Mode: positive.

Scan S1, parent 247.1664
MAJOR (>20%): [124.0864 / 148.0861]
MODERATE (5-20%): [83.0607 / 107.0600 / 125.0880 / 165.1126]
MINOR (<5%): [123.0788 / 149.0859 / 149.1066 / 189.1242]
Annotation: Tentative composition C12H19N6+. tR 13.2 min.
Peak formulas, by exact mass: 83.0607: C4H7N2+; 107.0600: C6H7N2+; 124.0864: C6H10N3+; 148.0861: C8H10N3+ (loss of C4H9N3); 165.1126: C8H13N4+ (loss of C4H6N2)

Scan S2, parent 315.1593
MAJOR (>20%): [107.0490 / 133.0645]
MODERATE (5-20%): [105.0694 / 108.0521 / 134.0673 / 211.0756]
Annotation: Platyphyllonol, C19H22O4, [M+H]+, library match (level 2). SMILES O=C(CCc1ccc(O)cc1)CC(O)CCc1ccc(O)cc1. Belongs to Phenylpropanoids and polyketides > Diarylheptanoids. tR 4.7 min.
Peak formulas, by exact mass: 105.0694: C8H9+; 107.0490: C7H7O+ hydroxybenzyl; 133.0645: C9H9O+

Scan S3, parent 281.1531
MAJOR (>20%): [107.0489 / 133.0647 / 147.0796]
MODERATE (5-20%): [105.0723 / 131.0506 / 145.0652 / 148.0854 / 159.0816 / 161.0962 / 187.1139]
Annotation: The ion is C19H21O2+. tR 4.5 min.
Peak formulas, by exact mass: 107.0489: C7H7O+; 133.0647: C9H9O+; 145.0652: C10H9O+; 147.0796: C10H11O+; 161.0962: C11H13O+

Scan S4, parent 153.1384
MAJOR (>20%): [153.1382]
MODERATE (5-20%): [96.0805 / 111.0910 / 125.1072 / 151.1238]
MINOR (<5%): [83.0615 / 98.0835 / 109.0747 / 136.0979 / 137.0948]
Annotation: The ion is C9H17N2+. Likely class: Azepanes. tR 13.1 min.
Peak formulas, by exact mass: 96.0805: C6H10N+ (loss of C3H7N); 109.0747: C6H9N2+ (loss of C3H8); 111.0910: C6H11N2+ (loss of C3H6); 125.1072: C7H13N2+ (loss of C2H4); 153.1382: C9H17N2+ precursor

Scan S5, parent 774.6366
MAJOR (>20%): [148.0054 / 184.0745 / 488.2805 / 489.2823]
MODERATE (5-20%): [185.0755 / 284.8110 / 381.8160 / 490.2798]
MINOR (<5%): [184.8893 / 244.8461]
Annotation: [M+H]+ of PC O-36:1, C44H88NO7P (rule-based lipid annotation). tR 10.0 min.
Peak formulas, by exact mass: 184.0745: C12H10NO+

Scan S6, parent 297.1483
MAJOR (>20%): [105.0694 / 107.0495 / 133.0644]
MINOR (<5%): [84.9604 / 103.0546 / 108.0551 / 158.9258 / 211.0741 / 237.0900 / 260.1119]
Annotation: The ion is C19H21O3+. tR 4.7 min.
Peak formulas, by exact mass: 105.0694: C8H9+; 107.0495: C7H7O+; 133.0644: C9H9O+; 211.0741: C14H11O2+ (loss of C5H10O)

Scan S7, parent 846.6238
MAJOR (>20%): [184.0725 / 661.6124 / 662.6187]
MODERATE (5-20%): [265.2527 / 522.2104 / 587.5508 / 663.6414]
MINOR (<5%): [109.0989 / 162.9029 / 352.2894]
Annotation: Lipid: PS 40:1 (C46H88NO10P, [M+H]+). tR 9.7 min.
Peak formulas, by exact mass: 265.2527: C18H33O+; 661.6124: C43H81O4+; 662.6187: C39H85NO4P+

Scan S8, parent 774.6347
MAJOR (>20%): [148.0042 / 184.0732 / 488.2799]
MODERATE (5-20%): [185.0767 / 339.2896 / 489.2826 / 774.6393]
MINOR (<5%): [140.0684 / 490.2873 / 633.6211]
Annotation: ether phosphatidylcholine; PC O-36:1; C44H88NO7P; [M+H]+. tR 9.3 min.
Peak formulas, by exact mass: 184.0732: C5H15NO4P+; 339.2896: C21H39O3+; 774.6393: C44H89NO7P+ precursor

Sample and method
Organism: Homo sapiens
Mass spectrometer: maXis
Preparation in this study: C18 reversed-phase UPLC coupled to a Bruker Daltonics maXis Impact QTOF mass spectrometer for untargeted metabolomics.
Method: C18 RP-UPLC, Bruker maXis Impact
Dataset: ONR Fecal match - ONR Plasma match
Keywords: human feces, human plasma
